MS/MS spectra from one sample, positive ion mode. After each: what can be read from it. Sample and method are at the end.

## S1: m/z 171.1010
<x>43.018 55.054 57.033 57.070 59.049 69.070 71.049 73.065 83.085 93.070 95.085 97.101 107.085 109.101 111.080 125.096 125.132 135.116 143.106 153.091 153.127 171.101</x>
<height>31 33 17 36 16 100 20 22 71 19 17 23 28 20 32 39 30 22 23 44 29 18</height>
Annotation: Likely formula C9H14O3 ([M+H]+, ion C9H15O3+). Elutes at 34.3 min.
Annotated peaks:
171.101 = C9H15O3+ (precursor)
153.091 = C9H13O2+ loss of H2O
143.106 = C8H15O2+ loss of CO
125.096 = C8H13O+ loss of CH2O2
111.080 = C7H11O+ loss of C2H4O2
109.101 = C8H13+ loss of CH2O3
107.085 = C8H11+ loss of CH2O2 + H2O
97.101 = C7H13+ loss of C2H2O3
95.085 = C7H11+ loss of C2H4O3
93.070 = C7H9+ loss of C2H6O3
83.085 = C6H11+ loss of C3H4O3
73.065 = C4H9O+ loss of C5H6O2
71.049 = C4H7O+
69.070 = C5H9+
59.049 = C3H7O+
57.070 = C4H9+
57.033 = C3H5O+
55.054 = C4H7+
43.018 = C2H3O+

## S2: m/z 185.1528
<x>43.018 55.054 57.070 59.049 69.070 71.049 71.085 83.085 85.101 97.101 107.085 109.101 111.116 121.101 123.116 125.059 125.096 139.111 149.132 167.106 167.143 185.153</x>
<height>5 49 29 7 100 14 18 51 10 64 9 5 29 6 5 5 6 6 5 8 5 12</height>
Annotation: Likely formula C11H20O2 ([M+H]+, ion C11H21O2+). Elutes at 34.3 min.
Annotated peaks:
185.153 = C11H21O2+ (precursor)
167.143 = C11H19O+ loss of H2O
149.132 = C11H17+ loss of 2 H2O
139.111 = C9H15O+ loss of C2H6O
125.096 = C8H13O+ loss of C3H8O
123.116 = C9H15+ loss of C2H6O2
121.101 = C9H13+ loss of C2H8O2
111.116 = C8H15+ loss of C3H6O2
109.101 = C8H13+ loss of C3H8O2
107.085 = C8H11+ loss of C3H10O2
97.101 = C7H13+ loss of C4H8O2
85.101 = C6H13+
83.085 = C6H11+
71.085 = C5H11+
71.049 = C4H7O+
69.070 = C5H9+
59.049 = C3H7O+
57.070 = C4H9+
55.054 = C4H7+
43.018 = C2H3O+

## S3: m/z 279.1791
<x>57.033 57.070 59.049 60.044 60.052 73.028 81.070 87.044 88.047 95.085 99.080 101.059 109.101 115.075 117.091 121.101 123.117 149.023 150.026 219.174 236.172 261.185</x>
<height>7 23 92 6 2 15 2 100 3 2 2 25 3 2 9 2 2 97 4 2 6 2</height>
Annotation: The ion is C13H27O6+. Elutes at 34.3 min.
Annotated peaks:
117.091 = C6H13O2+
101.059 = C5H9O2+
87.044 = C4H7O2+
73.028 = C3H5O2+
59.049 = C3H7O+
57.070 = C4H9+
57.033 = C3H5O+

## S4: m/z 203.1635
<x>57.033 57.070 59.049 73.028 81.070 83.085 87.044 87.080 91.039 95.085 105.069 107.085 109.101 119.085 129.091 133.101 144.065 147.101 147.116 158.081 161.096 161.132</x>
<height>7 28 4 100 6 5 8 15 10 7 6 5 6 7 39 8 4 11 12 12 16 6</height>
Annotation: Likely formula C11H22O3 ([M+H]+, ion C11H23O3+). Elutes at 34.3 min.
Annotated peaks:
147.101 = C7H15O3+ loss of C4H8
129.091 = C7H13O2+ loss of C4H10O
119.085 = C9H11+ loss of C2H12O3
109.101 = C8H13+ loss of C3H10O3
107.085 = C8H11+ loss of C3H12O3
105.069 = C8H9+ loss of C3H14O3
95.085 = C7H11+
91.039 = C3H7O3+
87.080 = C5H11O+
87.044 = C4H7O2+
83.085 = C6H11+
81.070 = C6H9+
73.028 = C3H5O2+
57.070 = C4H9+
57.033 = C3H5O+

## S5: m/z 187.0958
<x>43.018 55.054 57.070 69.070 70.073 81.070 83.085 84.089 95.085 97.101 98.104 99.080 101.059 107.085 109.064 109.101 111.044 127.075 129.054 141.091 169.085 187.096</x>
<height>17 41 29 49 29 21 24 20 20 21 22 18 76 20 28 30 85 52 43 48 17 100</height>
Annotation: The ion is C9H15O4+. Elutes at 34.3 min.
Annotated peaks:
187.096 = C9H15O4+ (precursor)
169.085 = C9H13O3+ loss of H2O
141.091 = C8H13O2+ loss of CH2O2
129.054 = C6H9O3+ loss of C3H6O
127.075 = C7H11O2+ loss of C2H4O2
111.044 = C6H7O2+ loss of C3H8O2
109.101 = C8H13+ loss of CH2O4
109.064 = C7H9O+ loss of C2H6O3
107.085 = C8H11+ loss of CH4O4
101.059 = C5H9O2+ loss of C4H6O2
99.080 = C6H11O+ loss of C3H4O3
97.101 = C7H13+ loss of C2H2O4
95.085 = C7H11+ loss of C2H4O4
83.085 = C6H11+
81.070 = C6H9+
69.070 = C5H9+
57.070 = C4H9+
55.054 = C4H7+
43.018 = C2H3O+

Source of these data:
Source: Archangium primigenium
Instrument: Orbitrap Fusion
Method: Orbitrap Fusion
Data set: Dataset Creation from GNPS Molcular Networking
